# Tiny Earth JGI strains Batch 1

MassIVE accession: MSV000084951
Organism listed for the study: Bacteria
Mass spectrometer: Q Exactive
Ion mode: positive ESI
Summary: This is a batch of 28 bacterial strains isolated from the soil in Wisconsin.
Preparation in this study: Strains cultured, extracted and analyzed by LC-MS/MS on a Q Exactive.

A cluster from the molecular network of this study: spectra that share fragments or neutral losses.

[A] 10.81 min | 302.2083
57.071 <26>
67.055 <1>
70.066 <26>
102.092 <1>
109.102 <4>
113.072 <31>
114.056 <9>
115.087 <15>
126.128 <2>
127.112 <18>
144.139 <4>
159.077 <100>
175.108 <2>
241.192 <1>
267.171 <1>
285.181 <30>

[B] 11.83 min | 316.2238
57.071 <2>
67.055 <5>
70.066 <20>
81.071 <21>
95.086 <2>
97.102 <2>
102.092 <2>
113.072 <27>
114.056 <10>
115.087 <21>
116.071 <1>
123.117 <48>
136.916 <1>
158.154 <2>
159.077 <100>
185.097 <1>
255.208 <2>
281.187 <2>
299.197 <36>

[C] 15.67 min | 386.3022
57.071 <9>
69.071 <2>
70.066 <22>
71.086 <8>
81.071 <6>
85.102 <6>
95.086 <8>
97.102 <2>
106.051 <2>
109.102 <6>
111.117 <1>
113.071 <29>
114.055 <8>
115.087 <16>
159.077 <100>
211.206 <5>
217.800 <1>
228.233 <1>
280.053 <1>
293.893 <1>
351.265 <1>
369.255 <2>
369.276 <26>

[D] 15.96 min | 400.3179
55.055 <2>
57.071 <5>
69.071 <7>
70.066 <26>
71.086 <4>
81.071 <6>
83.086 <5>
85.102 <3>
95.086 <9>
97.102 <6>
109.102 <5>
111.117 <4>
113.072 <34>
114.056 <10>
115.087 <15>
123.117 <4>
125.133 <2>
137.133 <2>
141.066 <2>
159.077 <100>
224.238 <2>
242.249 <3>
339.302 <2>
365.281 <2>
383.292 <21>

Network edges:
C = A +C6H12 (84.094)
B = A +CH2 (14.016)
D = A +C7H14 (98.110)

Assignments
A: Citrulline-C8:0, C14H27N3O4, [M+H]+, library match (level 2). SMILES CCCCCCCC(=O)NC(CCCNC(N)=O)C(=O)O
C: Fragment formulas: 369.276 C20H37N2O4+, 159.077 C6H11N2O3+, 115.087 C5H11N2O+, 113.071 C5H9N2O+. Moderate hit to Citrulline-C14:0, CCCCCCCCCCCCCC(=O)NC(CCCNC(N)=O)C(=O)O; C20H39N3O4 as [M+H]+. The formula is firmer than the structure. Chain, branch and double-bond positions are not determined.
B: Likely formula C15H29N3O4 ([M+H]+, ion C15H30N3O4+). Likely class: Carboxylic acids and derivatives.
D: Likely formula C21H41N3O4 ([M+H]+, ion C21H42N3O4+). Likely class: Carboxylic acids and derivatives.
